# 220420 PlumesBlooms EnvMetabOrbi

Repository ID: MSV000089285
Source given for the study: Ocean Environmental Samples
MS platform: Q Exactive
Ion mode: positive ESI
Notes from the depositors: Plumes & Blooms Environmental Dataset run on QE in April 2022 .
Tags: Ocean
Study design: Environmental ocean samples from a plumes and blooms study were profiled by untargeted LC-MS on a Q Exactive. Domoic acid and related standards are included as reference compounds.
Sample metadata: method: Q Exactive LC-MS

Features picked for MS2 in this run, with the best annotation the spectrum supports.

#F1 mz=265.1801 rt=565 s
105.0700 ... 3 = C8H9+ (C8H16O3 lost);
119.0857 ... 5 = C9H11+ (C7H14O3 lost);
133.1014 ... 4 = C10H13+ (C6H12O3 lost);
145.1014 ... 5 = C11H13+ (C5H12O3 lost);
159.1170 ... 4 = C12H15+ (C4H10O3 lost);
177.0910 ... 4 = C11H13O2+ (C5H12O lost);
191.1069 ... 5 = C12H15O2+ (C4H10O lost);
205.1225 ... 5 = C13H17O2+ (C3H8O lost);
215.1796 ... 5;
219.1384 ... 14 = C14H19O2+ (C2H6O lost);
219.1738 ... 7 = C15H23O+ (CH2O2 lost);
233.1183 ... 3;
247.1714 ... 6;
265.1801 ... 100 = C16H25O3+ (precursor)
Annotation: Composition C16H25O3+; not identified further. Confidence 0.90.

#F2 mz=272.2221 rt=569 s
81.0701 ... 7 = C6H9+ (C9H21NO3 lost);
95.0856 ... 12 = C7H11+ (C8H19NO3 lost);
97.1013 ... 5 = C7H13+ (C8H17NO3 lost);
107.0856 ... 4 = C8H11+ (C7H19NO3 lost);
109.1012 ... 4 = C8H13+ (C7H17NO3 lost);
121.1012 ... 10 = C9H13+ (C6H17NO3 lost);
135.1169 ... 5 = C10H15+ (C5H15NO3 lost);
177.1639 ... 15 = C13H21+ (C2H9NO3 lost);
187.1482 ... 6 = C14H19+ (CH11NO3 lost);
194.1904 ... 20 = C13H24N+ (C2H6O3 lost);
195.1745 ... 8 = C13H23O+ (C2H7NO2 lost);
212.2011 ... 4;
222.1853 ... 11 = C14H24NO+ (CH6O2 lost);
240.1960 ... 100 = C14H26NO2+ (CH4O lost)
Annotation: Composition C15H30NO3+; not identified further. Confidence 1.00.

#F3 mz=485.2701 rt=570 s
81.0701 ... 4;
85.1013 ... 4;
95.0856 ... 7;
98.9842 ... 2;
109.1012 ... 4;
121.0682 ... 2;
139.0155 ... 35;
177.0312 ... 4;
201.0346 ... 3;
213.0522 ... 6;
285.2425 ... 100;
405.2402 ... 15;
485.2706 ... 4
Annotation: No annotation.

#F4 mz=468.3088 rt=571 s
86.0966 ... 17 = C5H12N+;
104.1071 ... 88 = C5H14NO+;
124.9999 ... 7 = C2H6O4P+;
184.0735 ... 100 = C5H15NO4P+;
285.2425 ... 4;
450.2984 ... 10 = C22H45NO6P+ (H2O lost);
468.3089 ... 21 = C22H47NO7P+ (precursor)
Annotation: Level 3: LPC 14:0 | C22H46NO7P | [M+H]+.

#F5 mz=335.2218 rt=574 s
81.0700 ... 4 = C6H9+;
107.0856 ... 4;
109.0649 ... 9 = C7H9O+;
121.1012 ... 4;
123.0806 ... 5 = C8H11O+;
135.0805 ... 5 = C9H11O+;
137.0962 ... 4;
165.0913 ... 19 = C10H13O2+ (C10H18O2 lost);
185.1539 ... 13 = C11H21O2+ (C9H10O2 lost);
201.0912 ... 7;
261.1852 ... 100 = C17H25O2+ (C3H6O2 lost);
303.1591 ... 5;
317.2108 ... 8 = C20H29O3+ (H2O lost);
335.2198 ... 7 = C20H31O4+ (precursor)
Annotation: C20H31O4+; most likely C20H30O4 as [M+H]+. No structure assigned. Confidence 0.83.

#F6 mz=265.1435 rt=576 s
145.1013 ... 19 = C11H13+ (C4H8O4 lost);
149.0599 ... 56 = C9H9O2+ (C6H12O2 lost);
159.1170 ... 17 = C12H15+ (C3H6O4 lost);
173.0964 ... 16 = C12H13O+ (C3H8O3 lost);
177.0909 ... 29 = C11H13O2+ (C4H8O2 lost);
191.1067 ... 50 = C12H15O2+ (C3H6O2 lost);
195.1015 ... 19 = C11H15O3+ (C4H6O lost);
205.1224 ... 100 = C13H17O2+ (C2H4O2 lost);
205.1584 ... 25;
219.1748 ... 29;
223.0956 ... 27;
233.1175 ... 97 = C14H17O3+ (CH4O lost);
233.1532 ... 39;
247.1699 ... 31
Annotation: Composition C15H21O4+; not identified further. Confidence 0.99.
Ranked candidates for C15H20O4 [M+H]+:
- dimethyl 2-hept-2-ynyl-2-prop-2-ynylpropanedioate, C#CCC(CC#CCCCC)(C(=O)OC)C(=O)OC (5%)
- CCC(C)=CCC1=C(C)C(=O)C(OC)=C(OC)C1=O (5%)
- none of these (90%)

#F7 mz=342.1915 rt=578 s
119.0856 ... 15 = C9H11+;
133.1013 ... 11 = C10H13+;
149.0962 ... 20 = C10H13O+ (C7H15NO5 lost);
155.0704 ... 20 = C8H11O3+ (C9H17NO3 lost);
161.0962 ... 17 = C11H13O+ (C6H15NO5 lost);
167.0340 ... 34 = C8H7O4+ (C9H21NO2 lost);
177.0911 ... 12 = C11H13O2+ (C6H15NO4 lost);
207.1018 ... 13 = C12H15O3+ (C5H13NO3 lost);
223.0967 ... 47 = C12H15O4+ (C5H13NO2 lost);
225.1122 ... 37 = C12H17O4+ (C5H11NO2 lost);
251.0915 ... 85;
269.1021 ... 67 = C13H17O6+ (C4H11N lost);
286.1288 ... 100 = C13H20NO6+ (C4H8 lost);
307.2266 ... 15
Annotation: Composition C17H28NO6+; not identified further. Confidence 0.97.

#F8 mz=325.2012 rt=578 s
127.0754 ... 6 = C7H11O2+ (C11H18O3 lost);
163.1118 ... 8 = C11H15O+ (C7H14O4 lost);
181.1223 ... 6 = C11H17O2+ (C7H12O3 lost);
191.1067 ... 6 = C12H15O2+ (C6H14O3 lost);
209.1172 ... 100 = C12H17O3+ (C6H12O2 lost);
237.1122 ... 75 = C13H17O4+ (C5H12O lost);
247.1694 ... 6 = C16H23O2+ (C2H6O3 lost);
251.1277 ... 8 = C14H19O4+ (C4H10O lost);
265.1799 ... 24 = C16H25O3+ (C2H4O2 lost);
269.1384 ... 15 = C14H21O5+ (C4H8 lost);
279.1956 ... 19 = C17H27O3+ (CH2O2 lost);
293.1748 ... 14 = C17H25O4+ (CH4O lost);
307.1904 ... 38 = C18H27O4+ (H2O lost);
325.2009 ... 15 = C18H29O5+ (precursor)
Annotation: Composition C18H29O5+; not identified further. Confidence 0.97.

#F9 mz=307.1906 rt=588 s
109.0649 ... 9 = C7H9O+ (C11H18O3 lost);
135.0807 ... 6 = C9H11O+ (C9H16O3 lost);
137.0962 ... 4 = C9H13O+ (C9H14O3 lost);
165.0912 ... 15 = C10H13O2+ (C8H14O2 lost);
191.1069 ... 9 = C12H15O2+ (C6H12O2 lost);
193.1223 ... 4;
205.1225 ... 17 = C13H17O2+ (C5H10O2 lost);
233.1539 ... 100 = C15H21O2+ (C3H6O2 lost);
247.1686 ... 4;
247.1892 ... 6;
261.1851 ... 6 = C17H25O2+ (CH2O2 lost);
275.1643 ... 5 = C17H23O3+ (CH4O lost);
289.1812 ... 13;
307.1905 ... 8 = C18H27O4+ (precursor)
Annotation: Composition C18H27O4+; not identified further. Confidence 1.00.

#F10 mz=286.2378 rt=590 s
81.0701 ... 7 = C6H9+;
83.0857 ... 4 = C6H11+;
95.0856 ... 11 = C7H11+ (C9H21NO3 lost);
109.1013 ... 9 = C8H13+ (C8H19NO3 lost);
121.1013 ... 8 = C9H13+ (C7H19NO3 lost);
135.1169 ... 9 = C10H15+ (C6H17NO3 lost);
138.1278 ... 4 = C9H16N+ (C7H16O3 lost);
152.1435 ... 6 = C10H18N+ (C6H14O3 lost);
191.1796 ... 11 = C14H23+ (C2H9NO3 lost);
208.2061 ... 15 = C14H26N+ (C2H6O3 lost);
209.1901 ... 7 = C14H25O+ (C2H7NO2 lost);
236.2011 ... 11 = C15H26NO+ (CH6O2 lost);
254.2116 ... 100 = C15H28NO2+ (CH4O lost);
268.3000 ... 7
Annotation: Composition C16H32NO3+; not identified further. Confidence 1.00.

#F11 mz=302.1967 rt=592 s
111.0805 ... 18 = C7H11O+ (C8H17NO4 lost);
139.0754 ... 11 = C8H11O2+ (C7H17NO3 lost);
141.0910 ... 14 = C8H13O2+ (C7H15NO3 lost);
151.0754 ... 17 = C9H11O2+ (C6H17NO3 lost);
167.1068 ... 62 = C10H15O2+ (C5H13NO3 lost);
169.0860 ... 44 = C9H13O3+ (C6H15NO2 lost);
179.1431 ... 26 = C12H19O+ (C3H9NO4 lost);
197.1536 ... 24 = C12H21O2+ (C3H7NO3 lost);
207.1380 ... 22 = C13H19O2+ (C2H9NO3 lost);
211.1329 ... 52 = C12H19O3+ (C3H9NO2 lost);
225.1486 ... 63 = C13H21O3+ (C2H7NO2 lost);
253.1436 ... 100 = C14H21O4+ (CH7NO lost);
267.1591 ... 60 = C15H23O4+ (H2O + NH3 lost);
285.1697 ... 10 = C15H25O5+ (NH3 lost)
Annotation: Composition C15H28NO5+; not identified further. Confidence 1.00.

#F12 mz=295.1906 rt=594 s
81.0701 ... 9 = C6H9+;
111.0442 ... 14 = C6H7O2+ (C11H20O2 lost);
135.1169 ... 5 = C10H15+ (C7H12O4 lost);
137.0598 ... 100 = C8H9O2+ (C9H18O2 lost);
147.1169 ... 7 = C11H15+ (C6H12O4 lost);
149.0963 ... 5 = C10H13O+ (C7H14O3 lost);
161.0963 ... 7 = C11H13O+ (C6H14O3 lost);
175.1120 ... 6 = C12H15O+ (C5H12O3 lost);
203.1796 ... 10 = C15H23+ (C2H4O4 lost);
231.1746 ... 15 = C16H23O+ (CH2O2 + H2O lost);
249.1851 ... 15 = C16H25O2+ (CH2O2 lost);
263.1647 ... 8 = C16H23O3+ (CH4O lost);
277.1803 ... 49 = C17H25O3+ (H2O lost);
295.1916 ... 26 = C17H27O4+ (precursor)
Annotation: Composition C17H27O4+; not identified further. Confidence 0.99.

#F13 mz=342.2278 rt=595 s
149.0962 ... 35 = C10H13O+ (C8H19NO4 lost);
191.1067 ... 20;
201.1638 ... 17 = C15H21+ (C3H11NO5 lost);
219.1018 ... 10;
223.1329 ... 11 = C13H19O3+ (C5H13NO2 lost);
229.1589 ... 50 = C16H21O+ (C2H11NO4 lost);
247.1695 ... 34 = C16H23O2+ (C2H9NO3 lost);
257.1537 ... 24 = C17H21O2+ (CH11NO3 lost);
265.1437 ... 11 = C15H21O4+ (C3H11NO lost);
275.1643 ... 97 = C17H23O3+ (CH9NO2 lost);
279.1956 ... 100 = C17H27O3+ (CH5NO2 lost);
293.1749 ... 68 = C17H25O4+ (CH7NO lost);
311.1854 ... 21 = C17H27O5+ (CH5N lost);
325.2011 ... 50 = C18H29O5+ (NH3 lost)
Annotation: C18H32NO5+; most likely C18H28O5 as [M+NH4]+. No structure assigned. Confidence 0.99.

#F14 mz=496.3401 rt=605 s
86.0966 ... 18 = C5H12N+;
95.0858 ... 2;
104.1071 ... 87 = C5H14NO+;
109.1013 ... 2;
125.0000 ... 7 = C2H6O4P+;
184.0736 ... 100 = C5H15NO4P+;
267.1225 ... 3;
299.2587 ... 3;
313.2751 ... 2;
323.1862 ... 3;
478.3298 ... 9 = C24H49NO6P+ (H2O lost);
496.3404 ... 21 = C24H51NO7P+ (precursor)
Annotation: LPC 16:0, C24H50NO7P, [M+H]+; lysophosphatidylcholine by its class-specific fragments.

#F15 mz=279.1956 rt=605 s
145.1013 ... 12 = C11H13+ (C6H14O3 lost);
149.0236 ... 12;
159.1169 ... 16 = C12H15+ (C5H12O3 lost);
163.0580 ... 10;
173.1327 ... 9 = C13H17+ (C4H10O3 lost);
201.1641 ... 15 = C15H21+ (C2H6O3 lost);
205.1044 ... 8;
205.1225 ... 35 = C13H17O2+ (C4H10O lost);
205.1588 ... 18 = C14H21O+ (C3H6O2 lost);
219.1389 ... 29 = C14H19O2+ (C3H8O lost);
219.1744 ... 45 = C15H23O+ (C2H4O2 lost);
247.1329 ... 12;
247.1695 ... 58 = C16H23O2+ (CH4O lost);
279.1964 ... 100 = C17H27O3+ (precursor)
Annotation: Composition C17H27O3+; not identified further. Confidence 1.00.

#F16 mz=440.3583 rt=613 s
83.0858 ... 4;
85.1014 ... 19 = C6H13+;
89.0598 ... 100 = C4H9O2+;
95.0856 ... 4;
133.0860 ... 52 = C6H13O3+;
177.1123 ... 15 = C8H17O4+;
195.1230 ... 3;
229.2162 ... 6 = C14H29O2+;
283.1754 ... 21 = C12H27O7+ (C10H23N lost);
283.2620 ... 3;
286.2462 ... 5;
340.3210 ... 5 = C21H42NO2+ (CH8O5 lost);
373.2369 ... 3;
423.3319 ... 19 = C22H47O7+ (NH3 lost)
Annotation: C22H50NO7+; most likely C22H46O7 as [M+NH4]+. No structure assigned. Confidence 0.97.
Ranked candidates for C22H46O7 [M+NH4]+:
- CCCCCCCCCCOCCOCCOCCOCCOCCOCCO (45%)
- CC(C)CCCCCCCOCCOCCOCCOCCOCCOCCO (6%)
- none of these (49%)

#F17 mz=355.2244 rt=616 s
81.0701 ... 5 = C6H9+;
83.0857 ... 23 = C6H11+;
95.0856 ... 7 = C7H11+;
98.9842 ... 28 = H4O4P+;
101.0962 ... 23 = C6H13O+;
109.1012 ... 8 = C8H13+;
124.9998 ... 8 = C2H6O4P+;
143.0105 ... 17 = C2H8O5P+;
199.0731 ... 100 = C6H16O5P+ (C10H20O lost);
255.1358 ... 26 = C10H24O5P+ (C6H12O lost);
299.1623 ... 14 = C12H28O6P+ (C4H8 lost);
323.2050 ... 6;
324.3263 ... 29;
355.2257 ... 13 = C16H36O6P+ (precursor)
Annotation: C16H36O6P+; most likely C16H35O6P as [M+H]+. No structure assigned. Confidence 0.97.
Ranked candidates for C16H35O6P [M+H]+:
- CCCCOCCOP(=O)(OCCCC)OCCOCCCC (in silico) (22%)
- none of these (78%)

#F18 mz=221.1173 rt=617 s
105.0701 ... 2;
133.1013 ... 3;
137.0598 ... 15 = C8H9O2+ (C5H8O lost);
137.0960 ... 3;
151.0758 ... 2;
161.0962 ... 64 = C11H13O+ (C2H4O2 lost);
165.0548 ... 100 = C9H9O3+ (C4H8 lost);
175.1119 ... 17 = C12H15O+ (CH2O2 lost);
179.1068 ... 75 = C11H15O2+ (C2H2O lost);
193.1222 ... 5 = C12H17O2+ (CO lost);
203.1068 ... 16 = C13H15O2+ (H2O lost);
221.1174 ... 97 = C13H17O3+ (precursor)
Annotation: Composition C13H17O3+; not identified further. Confidence 1.00.

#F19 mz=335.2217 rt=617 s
109.0649 ... 9 = C7H9O+;
135.0804 ... 6 = C9H11O+;
137.0962 ... 6 = C9H13O+ (C11H18O3 lost);
147.1169 ... 3;
165.0911 ... 19 = C10H13O2+ (C10H18O2 lost);
181.1224 ... 3;
233.1538 ... 22 = C15H21O2+ (C5H10O2 lost);
257.1901 ... 8 = C18H25O+ (C2H6O3 lost);
261.1851 ... 100 = C17H25O2+ (C3H6O2 lost);
275.1643 ... 31 = C17H23O3+ (C3H8O lost);
289.2163 ... 12 = C19H29O2+ (CH2O2 lost);
299.2007 ... 10 = C20H27O2+ (2 H2O lost);
317.2115 ... 31 = C20H29O3+ (H2O lost);
335.2223 ... 11 = C20H31O4+ (precursor)
Annotation: Composition C20H31O4+; not identified further. Confidence 1.00.

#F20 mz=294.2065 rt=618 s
101.0598 ... 8 = C5H9O2+ (C12H19NO lost);
102.0632 ... 4;
129.0547 ... 5 = C6H9O3+ (C11H19N lost);
130.0580 ... 3;
161.0962 ... 32 = C11H13O+ (C6H15NO2 lost);
165.0549 ... 19 = C9H9O3+ (C8H19N lost);
175.1120 ... 8 = C12H15O+ (C5H13NO2 lost);
179.1070 ... 8 = C11H15O2+ (C6H13NO lost);
203.1068 ... 39;
221.1175 ... 100 = C13H17O3+ (C4H11N lost);
234.1573 ... 9;
262.1521 ... 7;
277.1799 ... 3
Annotation: Composition C17H28NO3+; not identified further. Confidence 1.00.

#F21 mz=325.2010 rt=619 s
101.0597 ... 75 = C5H9O2+;
109.0648 ... 12 = C7H9O+;
127.0391 ... 3;
129.0546 ... 100 = C6H9O3+ (C12H20O2 lost);
137.0598 ... 3;
165.1275 ... 8 = C11H17O+ (C7H12O4 lost);
191.1066 ... 6 = C12H15O2+ (C6H14O3 lost);
205.0860 ... 2;
233.1537 ... 37 = C15H21O2+ (C3H8O3 lost);
237.1121 ... 7 = C13H17O4+ (C5H12O lost);
261.1487 ... 58 = C16H21O3+ (C2H8O2 lost);
265.1800 ... 6 = C16H25O3+ (C2H4O2 lost);
293.1749 ... 14 = C17H25O4+ (CH4O lost)
Annotation: Composition C18H29O5+; not identified further. Confidence 0.97.

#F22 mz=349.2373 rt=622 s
107.0856 ... 11 = C8H11+;
109.1014 ... 7 = C8H13+;
125.0962 ... 9 = C8H13O+;
135.1169 ... 18 = C10H15+;
149.0963 ... 9 = C10H13O+;
153.1277 ... 10 = C10H17O+ (C11H16O3 lost);
163.0755 ... 24 = C10H11O2+ (C11H22O2 lost);
191.1067 ... 14 = C12H15O2+ (C9H18O2 lost);
231.1588 ... 15 = C12H23O4+ (C9H10 lost);
247.1695 ... 100 = C16H23O2+ (C5H10O2 lost);
261.1853 ... 21 = C17H25O2+ (C4H8O2 lost);
275.2006 ... 13 = C18H27O2+ (C3H6O2 lost);
317.2110 ... 49 = C20H29O3+ (CH4O lost);
349.2386 ... 17 = C21H33O4+ (precursor)
Annotation: C21H33O4+; most likely C21H32O4 as [M+H]+. No structure assigned. Confidence 0.85.

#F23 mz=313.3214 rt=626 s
81.0701 ... 2;
91.0543 ... 13 = C7H7+;
95.0857 ... 3 = C7H11+;
109.1012 ... 2;
130.1593 ... 2;
142.1592 ... 47 = C9H20N+ (C10H21NO lost);
149.0236 ... 6;
172.1698 ... 59 = C10H22NO+ (C9H19N lost);
184.1698 ... 2;
253.1593 ... 1;
263.2019 ... 2;
268.2640 ... 1;
281.1549 ... 2;
313.3216 ... 100 = C19H41N2O+ (precursor)
Annotation: C19H41N2O+; most likely C19H40N2O as [M+H]+. No structure assigned. Class: Carboxylic acids and derivatives. Confidence 0.95.

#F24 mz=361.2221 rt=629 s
111.0078 ... 6 = C5H3O3+;
119.0856 ... 5;
120.0889 ... 3;
129.0183 ... 100 = C5H5O4+;
139.0027 ... 4;
157.0133 ... 6 = C6H5O5+;
185.0810 ... 42 = C9H13O4+ (C9H20O3 lost);
259.1540 ... 3
Annotation: [M+H]+, C18H32O7, CCCCOC(=O)CC(O)(CC(=O)OCCCC)C(=O)OCCCC, Tributyl citrate [level 2]. Compound class: Carboxylic acids and derivatives.

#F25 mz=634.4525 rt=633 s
85.1014 ... 14 = C6H13+;
87.0442 ... 17 = C4H7O2+;
89.0598 ... 100 = C4H9O2+;
121.0648 ... 27 = C8H9O+;
131.0704 ... 9 = C6H11O3+;
133.0860 ... 63 = C6H13O3+;
147.0803 ... 15 = C10H11O+;
149.0958 ... 15 = C10H13O+;
163.1121 ... 12 = C11H15O+;
165.0916 ... 14 = C10H13O2+;
177.1127 ... 16 = C8H17O4+;
247.2058 ... 25 = C17H27O+;
291.2319 ... 32 = C19H31O2+;
634.4539 ... 14 = C33H64NO10+ (precursor)
Annotation: Formula C33H60O10, ion [M+NH4]+. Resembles Nonoxynol-9 (CCCCCCCCCc1ccc(OCCOCCOCCOCCOCCOCCOCCOCCOCCO)cc1) but not peak for peak; possibly an isomer.

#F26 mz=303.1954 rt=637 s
85.0650 ... 3;
95.0489 ... 2;
135.0439 ... 4;
137.0597 ... 4 = C8H9O2+ (C11H18O lost);
163.0758 ... 4 = C10H11O2+ (C9H16O lost);
179.1066 ... 4;
205.1225 ... 15 = C13H17O2+ (C6H10O lost);
207.1022 ... 2;
219.1383 ... 100 = C14H19O2+ (C5H8O lost);
243.1747 ... 4 = C17H23O+ (C2H4O2 lost);
247.1693 ... 8 = C16H23O2+ (C3H4O lost);
271.1707 ... 3;
303.1954 ... 9 = C19H27O3+ (precursor)
Annotation: Composition C19H27O3+; not identified further. Confidence 1.00.

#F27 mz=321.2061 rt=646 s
79.0545 ... 11 = C6H7+;
93.0700 ... 11 = C7H9+;
97.1013 ... 22 = C7H13+;
107.0856 ... 28 = C8H11+;
109.1013 ... 13 = C8H13+;
125.0962 ... 42 = C8H13O+ (C11H16O3 lost);
135.0806 ... 19 = C9H11O+ (C10H18O3 lost);
153.0911 ... 14 = C9H13O2+ (C10H16O2 lost);
163.0755 ... 100 = C10H11O2+ (C9H18O2 lost);
171.1018 ... 8 = C9H15O3+ (C10H14O lost);
175.1119 ... 9 = C12H15O+ (C7H14O3 lost);
203.1279 ... 37 = C10H19O4+ (C9H10 lost);
233.1539 ... 97 = C15H21O2+ (C4H8O2 lost);
289.1802 ... 75 = C18H25O3+ (CH4O lost)
Annotation: C19H29O4+; most likely C19H28O4 as [M+H]+. No structure assigned. Confidence 0.98.

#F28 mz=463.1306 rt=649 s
91.0576 ... 12 = C4H11S+;
149.0449 ... 13;
167.0558 ... 17;
223.0639 ... 71;
225.0431 ... 50;
227.0219 ... 10;
281.0515 ... 17 = C16H7F2N2O+ (C7H15FO2S lost);
283.0307 ... 7;
285.0100 ... 13;
297.0827 ... 9;
299.0620 ... 100 = C16H9F2N2O2+ (C7H13FOS lost);
303.0205 ... 3 = C15H6F3N2S+ (C8H16O3 lost);
355.0703 ... 24;
359.0296 ... 5 = C17H9F2N2O3S+ (C6H13F lost)
Annotation: [M+H-2H2O]+ of C23H25F3N2O5S; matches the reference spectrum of CC1CN(c2ccc(OC(F)(F)F)cc2)CC(C)N1S(=O)(=O)c1cccc2c1CC(C(=O)O)C2.

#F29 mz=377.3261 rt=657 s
85.1014 ... 6 = C6H13+;
89.0598 ... 100;
107.0704 ... 7 = C4H11O3+;
109.1013 ... 3;
111.0436 ... 3;
126.8347 ... 3;
133.0860 ... 39;
151.0966 ... 8 = C6H15O4+;
177.1124 ... 7;
195.1228 ... 48 = C8H19O5+ (C13H26 lost);
374.7367 ... 3
Annotation: C21H45O5+; most likely C21H44O5 as [M+H]+. No structure assigned. Confidence 0.97.
Ranked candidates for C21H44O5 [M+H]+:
- 2-[2-[2-(2-tridecoxyethoxy)ethoxy]ethoxy]ethanol, CCCCCCCCCCCCCOCCOCCOCCOCCO (46%)
- 2-[2-[2-[2-(11-methyldodecoxy)ethoxy]ethoxy]ethoxy]ethanol, CC(C)CCCCCCCCCCOCCOCCOCCOCCO (3%)
- none of these (51%)

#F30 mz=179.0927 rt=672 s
95.0605 ... 20 = C5H7N2+ (C3H4N2O lost);
96.0556 ... 2;
97.0398 ... 20 = C4H5N2O+ (C4H6N2 lost);
110.0712 ... 3;
120.0557 ... 4;
122.0714 ... 3;
137.0823 ... 100 = C6H9N4+ (C2H2O lost);
138.0661 ... 4 = C6H8N3O+ (C2H3N lost);
161.0822 ... 3;
179.0930 ... 22 = C8H11N4O+ (precursor)
Annotation: Composition C8H11N4O+; not identified further. Confidence 0.96.
